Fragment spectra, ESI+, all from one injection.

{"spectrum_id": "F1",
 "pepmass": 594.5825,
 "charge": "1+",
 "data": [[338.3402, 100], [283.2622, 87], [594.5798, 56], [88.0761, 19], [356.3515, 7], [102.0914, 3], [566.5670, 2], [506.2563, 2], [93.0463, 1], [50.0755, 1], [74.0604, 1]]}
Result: Ion formula C38H76NO3+; adduct and structure open. Estimated probability 0.98. RT = 79.7 min.
Annotated peaks: 88.0761 C4H10NO+; 283.2622 C18H35O2+; 338.3402 C22H44NO+; 356.3515 C22H46NO2+; 594.5798 precursor

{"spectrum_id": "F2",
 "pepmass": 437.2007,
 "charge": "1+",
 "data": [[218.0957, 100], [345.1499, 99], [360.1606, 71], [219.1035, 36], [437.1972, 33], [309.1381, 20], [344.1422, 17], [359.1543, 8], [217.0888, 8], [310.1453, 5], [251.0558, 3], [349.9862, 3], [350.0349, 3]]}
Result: Likely formula C32H24N2 ([M+H]+, ion C32H25N2+). Estimated probability 1.00. RT = 80.0 min.
Structure candidates for C32H24N2 [M+H]+, most likely first: 4-N-naphthalen-1-yl-1-N,4-N-diphenylnaphthalene-1,4-diamine, c1ccc(Nc2ccc(N(c3ccccc3)c3cccc4ccccc34)c3ccccc23)cc1, p=0.30; something else, p=0.70
Annotated peaks: 218.0957 C16H12N+; 219.1035 C16H13N+•; 309.1381 C22H17N2+; 344.1422 C26H18N+ loss of C6H7N; 345.1499 C26H19N+•; 359.1543 C26H19N2+ loss of C6H6; 360.1606 C26H20N2+•; 437.1972 precursor

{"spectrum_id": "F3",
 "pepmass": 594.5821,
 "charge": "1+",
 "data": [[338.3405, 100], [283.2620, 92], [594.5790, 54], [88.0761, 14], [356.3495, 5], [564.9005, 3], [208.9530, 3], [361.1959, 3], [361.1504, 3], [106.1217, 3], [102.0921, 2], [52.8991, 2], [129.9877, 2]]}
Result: Ion formula C38H76NO3+; adduct and structure open. Estimated probability 0.98. RT = 79.7 min.
Annotated peaks: 88.0761 C4H10NO+; 283.2620 C18H35O2+; 338.3405 C22H44NO+; 356.3495 C22H46NO2+; 594.5790 precursor

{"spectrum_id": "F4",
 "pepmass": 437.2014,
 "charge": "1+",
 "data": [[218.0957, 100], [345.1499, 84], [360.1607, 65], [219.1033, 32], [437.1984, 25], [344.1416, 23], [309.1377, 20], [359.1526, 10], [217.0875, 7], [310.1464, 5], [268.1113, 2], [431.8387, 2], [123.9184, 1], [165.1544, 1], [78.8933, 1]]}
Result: Likely formula C32H24N2 ([M+H]+, ion C32H25N2+). Estimated probability 1.00. RT = 79.9 min.
Structure candidates for C32H24N2 [M+H]+, most likely first: 4-N-naphthalen-1-yl-1-N,4-N-diphenylnaphthalene-1,4-diamine, c1ccc(Nc2ccc(N(c3ccccc3)c3cccc4ccccc34)c3ccccc23)cc1, p=0.30; something else, p=0.70
Annotated peaks: 218.0957 C16H12N+; 219.1033 C16H13N+•; 309.1377 C22H17N2+; 344.1416 C26H18N+ loss of C6H7N; 345.1499 C26H19N+•; 359.1526 C26H19N2+ loss of C6H6; 360.1607 C26H20N2+•; 437.1984 precursor

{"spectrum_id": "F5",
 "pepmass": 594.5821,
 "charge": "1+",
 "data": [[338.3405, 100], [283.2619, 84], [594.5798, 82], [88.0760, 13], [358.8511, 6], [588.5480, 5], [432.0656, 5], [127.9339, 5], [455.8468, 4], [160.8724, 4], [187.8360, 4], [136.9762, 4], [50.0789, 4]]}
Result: Ion formula C38H76NO3+; adduct and structure open. Estimated probability 0.98. RT = 79.8 min.
Annotated peaks: 88.0760 C4H10NO+; 283.2619 C18H35O2+; 338.3405 C22H44NO+; 594.5798 precursor

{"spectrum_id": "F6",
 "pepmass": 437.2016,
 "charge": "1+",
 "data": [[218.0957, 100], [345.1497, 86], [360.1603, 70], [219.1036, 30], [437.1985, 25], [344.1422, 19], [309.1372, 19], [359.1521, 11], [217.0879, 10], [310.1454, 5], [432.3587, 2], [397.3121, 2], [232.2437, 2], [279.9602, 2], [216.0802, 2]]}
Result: Likely formula C32H24N2 ([M+H]+, ion C32H25N2+). Class: Naphthalenes. Estimated probability 1.00. RT = 80.0 min.
Structure candidates for C32H24N2 [M+H]+, most likely first: 4-N-naphthalen-1-yl-1-N,4-N-diphenylnaphthalene-1,4-diamine, c1ccc(Nc2ccc(N(c3ccccc3)c3cccc4ccccc34)c3ccccc23)cc1, p=0.30; something else, p=0.70
Annotated peaks: 217.0879 C16H11N+•; 218.0957 C16H12N+; 219.1036 C16H13N+•; 309.1372 C22H17N2+; 344.1422 C26H18N+ loss of C6H7N; 345.1497 C26H19N+•; 359.1521 C26H19N2+ loss of C6H6; 360.1603 C26H20N2+•; 437.1985 precursor

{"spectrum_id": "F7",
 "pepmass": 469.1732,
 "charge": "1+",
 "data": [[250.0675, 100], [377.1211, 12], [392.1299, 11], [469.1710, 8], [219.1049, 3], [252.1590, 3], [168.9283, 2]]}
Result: No confident match or formula. RT = 80.1 min

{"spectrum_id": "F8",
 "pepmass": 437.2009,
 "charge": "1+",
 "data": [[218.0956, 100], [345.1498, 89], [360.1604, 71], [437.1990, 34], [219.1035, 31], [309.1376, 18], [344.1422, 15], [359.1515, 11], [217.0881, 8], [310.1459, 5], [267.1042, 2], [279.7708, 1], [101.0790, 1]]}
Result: Likely formula C32H24N2 ([M+H]+, ion C32H25N2+). Estimated probability 1.00. RT = 80.0 min.
Structure candidates for C32H24N2 [M+H]+, most likely first: 4-N-naphthalen-1-yl-1-N,4-N-diphenylnaphthalene-1,4-diamine, c1ccc(Nc2ccc(N(c3ccccc3)c3cccc4ccccc34)c3ccccc23)cc1, p=0.30; something else, p=0.70
Annotated peaks: 218.0956 C16H12N+; 219.1035 C16H13N+•; 309.1376 C22H17N2+; 344.1422 C26H18N+ loss of C6H7N; 345.1498 C26H19N+•; 359.1515 C26H19N2+ loss of C6H6; 360.1604 C26H20N2+•; 437.1990 precursor

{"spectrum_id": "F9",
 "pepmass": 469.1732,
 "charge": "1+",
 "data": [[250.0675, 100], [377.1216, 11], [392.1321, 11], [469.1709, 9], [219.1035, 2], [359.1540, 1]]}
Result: Not annotated. RT = 80.2 min

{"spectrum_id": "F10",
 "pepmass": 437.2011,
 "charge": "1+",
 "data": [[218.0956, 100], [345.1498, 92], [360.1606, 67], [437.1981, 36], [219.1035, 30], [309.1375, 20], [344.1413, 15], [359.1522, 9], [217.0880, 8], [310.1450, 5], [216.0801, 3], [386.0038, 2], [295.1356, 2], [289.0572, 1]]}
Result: Likely formula C32H24N2 ([M+H]+, ion C32H25N2+). Estimated probability 1.00. RT = 80.1 min.
Structure candidates for C32H24N2 [M+H]+, most likely first: 4-N-naphthalen-1-yl-1-N,4-N-diphenylnaphthalene-1,4-diamine, c1ccc(Nc2ccc(N(c3ccccc3)c3cccc4ccccc34)c3ccccc23)cc1, p=0.30; something else, p=0.70
Annotated peaks: 218.0956 C16H12N+; 219.1035 C16H13N+•; 309.1375 C22H17N2+; 344.1413 C26H18N+ loss of C6H7N; 345.1498 C26H19N+•; 359.1522 C26H19N2+ loss of C6H6; 360.1606 C26H20N2+•; 437.1981 precursor

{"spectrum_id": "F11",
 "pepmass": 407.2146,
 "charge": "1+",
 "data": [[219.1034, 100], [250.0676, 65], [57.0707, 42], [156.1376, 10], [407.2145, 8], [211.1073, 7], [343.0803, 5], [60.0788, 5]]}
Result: No confident match or formula. RT = 80.0 min

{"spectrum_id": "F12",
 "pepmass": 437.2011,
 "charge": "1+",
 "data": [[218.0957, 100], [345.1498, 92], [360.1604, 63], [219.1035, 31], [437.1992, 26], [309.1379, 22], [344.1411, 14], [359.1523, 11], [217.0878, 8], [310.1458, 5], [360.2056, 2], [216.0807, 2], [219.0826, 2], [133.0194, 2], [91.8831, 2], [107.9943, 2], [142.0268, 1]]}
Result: Likely formula C32H24N2 ([M+H]+, ion C32H25N2+). Estimated probability 1.00. RT = 80.0 min.
Structure candidates for C32H24N2 [M+H]+, most likely first: 4-N-naphthalen-1-yl-1-N,4-N-diphenylnaphthalene-1,4-diamine, c1ccc(Nc2ccc(N(c3ccccc3)c3cccc4ccccc34)c3ccccc23)cc1, p=0.30; something else, p=0.70
Annotated peaks: 218.0957 C16H12N+; 219.1035 C16H13N+•; 309.1379 C22H17N2+; 344.1411 C26H18N+ loss of C6H7N; 345.1498 C26H19N+•; 359.1523 C26H19N2+ loss of C6H6; 360.1604 C26H20N2+•; 437.1992 precursor

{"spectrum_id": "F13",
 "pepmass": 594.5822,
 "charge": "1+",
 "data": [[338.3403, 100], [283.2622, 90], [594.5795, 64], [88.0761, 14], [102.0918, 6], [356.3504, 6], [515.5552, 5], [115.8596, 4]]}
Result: Ion formula C38H76NO3+; adduct and structure open. Estimated probability 0.98. RT = 79.8 min.
Annotated peaks: 88.0761 C4H10NO+; 102.0918 C5H12NO+; 283.2622 C18H35O2+; 338.3403 C22H44NO+; 356.3504 C22H46NO2+; 515.5552 C37H71+ loss of CH5NO3; 594.5795 precursor

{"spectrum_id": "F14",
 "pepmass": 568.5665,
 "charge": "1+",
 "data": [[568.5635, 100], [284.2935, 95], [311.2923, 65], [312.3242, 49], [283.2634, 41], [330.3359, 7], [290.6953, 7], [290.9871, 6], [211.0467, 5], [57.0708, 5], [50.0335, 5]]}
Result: Ion formula C36H74NO3+; adduct and structure open. Estimated probability 0.99. RT = 79.7 min.
Annotated peaks: 57.0708 C4H9+; 283.2634 C18H35O2+; 284.2935 C18H38NO+; 311.2923 C20H39O2+; 312.3242 C20H42NO+; 330.3359 C20H44NO2+; 568.5635 precursor

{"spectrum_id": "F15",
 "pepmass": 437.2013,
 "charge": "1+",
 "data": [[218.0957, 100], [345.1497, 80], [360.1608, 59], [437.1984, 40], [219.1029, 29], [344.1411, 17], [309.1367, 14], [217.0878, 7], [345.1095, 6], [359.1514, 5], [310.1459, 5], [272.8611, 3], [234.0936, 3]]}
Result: Likely formula C32H24N2 ([M+H]+, ion C32H25N2+). Estimated probability 1.00. RT = 80.1 min.
Structure candidates for C32H24N2 [M+H]+, most likely first: 4-N-naphthalen-1-yl-1-N,4-N-diphenylnaphthalene-1,4-diamine, c1ccc(Nc2ccc(N(c3ccccc3)c3cccc4ccccc34)c3ccccc23)cc1, p=0.30; something else, p=0.70
Annotated peaks: 218.0957 C16H12N+; 219.1029 C16H13N+•; 309.1367 C22H17N2+; 344.1411 C26H18N+ loss of C6H7N; 345.1497 C26H19N+•; 359.1514 C26H19N2+ loss of C6H6; 360.1608 C26H20N2+•; 437.1984 precursor

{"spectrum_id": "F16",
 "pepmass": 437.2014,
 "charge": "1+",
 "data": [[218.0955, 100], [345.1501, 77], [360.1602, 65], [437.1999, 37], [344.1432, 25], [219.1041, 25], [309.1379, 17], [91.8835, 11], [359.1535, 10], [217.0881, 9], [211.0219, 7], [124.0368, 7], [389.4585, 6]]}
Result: Likely formula C32H24N2 ([M+H]+, ion C32H25N2+). Class: Naphthalenes. Estimated probability 0.99. RT = 79.9 min.
Structure candidates for C32H24N2 [M+H]+, most likely first: 4-N-naphthalen-1-yl-1-N,4-N-diphenylnaphthalene-1,4-diamine, c1ccc(Nc2ccc(N(c3ccccc3)c3cccc4ccccc34)c3ccccc23)cc1, p=0.30; something else, p=0.70
Annotated peaks: 218.0955 C16H12N+; 219.1041 C16H13N+•; 309.1379 C22H17N2+; 344.1432 C26H18N+ loss of C6H7N; 345.1501 C26H19N+•; 359.1535 C26H19N2+ loss of C6H6; 360.1602 C26H20N2+•; 437.1999 precursor

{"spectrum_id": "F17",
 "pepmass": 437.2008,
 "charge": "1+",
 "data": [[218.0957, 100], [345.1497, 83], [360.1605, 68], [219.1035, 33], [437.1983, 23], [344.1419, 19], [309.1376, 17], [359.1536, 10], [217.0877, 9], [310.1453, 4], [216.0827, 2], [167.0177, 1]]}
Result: Likely formula C32H24N2 ([M+H]+, ion C32H25N2+). Estimated probability 1.00. RT = 79.9 min.
Structure candidates for C32H24N2 [M+H]+, most likely first: 4-N-naphthalen-1-yl-1-N,4-N-diphenylnaphthalene-1,4-diamine, c1ccc(Nc2ccc(N(c3ccccc3)c3cccc4ccccc34)c3ccccc23)cc1, p=0.30; something else, p=0.70
Annotated peaks: 218.0957 C16H12N+; 219.1035 C16H13N+•; 309.1376 C22H17N2+; 344.1419 C26H18N+ loss of C6H7N; 345.1497 C26H19N+•; 359.1536 C26H19N2+ loss of C6H6; 360.1605 C26H20N2+•; 437.1983 precursor

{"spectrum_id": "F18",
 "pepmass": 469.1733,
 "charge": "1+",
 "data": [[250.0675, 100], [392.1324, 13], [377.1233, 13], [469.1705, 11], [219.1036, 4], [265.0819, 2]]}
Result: Unassigned. RT = 80.1 min

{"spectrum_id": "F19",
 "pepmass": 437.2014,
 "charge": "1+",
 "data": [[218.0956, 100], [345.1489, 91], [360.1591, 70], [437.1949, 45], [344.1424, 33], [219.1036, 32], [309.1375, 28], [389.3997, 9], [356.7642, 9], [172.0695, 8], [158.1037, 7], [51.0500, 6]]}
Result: Likely formula C32H24N2 ([M+H]+, ion C32H25N2+). Estimated probability 0.99. RT = 79.9 min.
Structure candidates for C32H24N2 [M+H]+, most likely first: 4-N-naphthalen-1-yl-1-N,4-N-diphenylnaphthalene-1,4-diamine, c1ccc(Nc2ccc(N(c3ccccc3)c3cccc4ccccc34)c3ccccc23)cc1, p=0.30; something else, p=0.70
Annotated peaks: 218.0956 C16H12N+; 219.1036 C16H13N+•; 309.1375 C22H17N2+; 344.1424 C26H18N+ loss of C6H7N; 345.1489 C26H19N+•; 360.1591 C26H20N2+•; 437.1949 precursor

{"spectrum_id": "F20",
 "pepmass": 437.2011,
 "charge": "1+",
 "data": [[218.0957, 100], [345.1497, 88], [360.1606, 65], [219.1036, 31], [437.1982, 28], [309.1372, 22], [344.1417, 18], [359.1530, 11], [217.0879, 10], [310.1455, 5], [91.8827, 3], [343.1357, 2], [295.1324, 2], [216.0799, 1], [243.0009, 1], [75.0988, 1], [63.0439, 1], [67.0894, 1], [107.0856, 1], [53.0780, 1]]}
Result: Likely formula C32H24N2 ([M+H]+, ion C32H25N2+). Estimated probability 1.00. RT = 80.0 min.
Structure candidates for C32H24N2 [M+H]+, most likely first: 4-N-naphthalen-1-yl-1-N,4-N-diphenylnaphthalene-1,4-diamine, c1ccc(Nc2ccc(N(c3ccccc3)c3cccc4ccccc34)c3ccccc23)cc1, p=0.30; something else, p=0.70
Annotated peaks: 217.0879 C16H11N+•; 218.0957 C16H12N+; 219.1036 C16H13N+•; 309.1372 C22H17N2+; 344.1417 C26H18N+ loss of C6H7N; 345.1497 C26H19N+•; 359.1530 C26H19N2+ loss of C6H6; 360.1606 C26H20N2+•; 437.1982 precursor

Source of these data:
Species: Streptomyces coelicolor
Acquired on: Diones UltiMate 3000
Preparation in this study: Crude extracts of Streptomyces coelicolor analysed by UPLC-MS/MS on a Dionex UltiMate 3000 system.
Study: Streptomyces data August 2019
Repository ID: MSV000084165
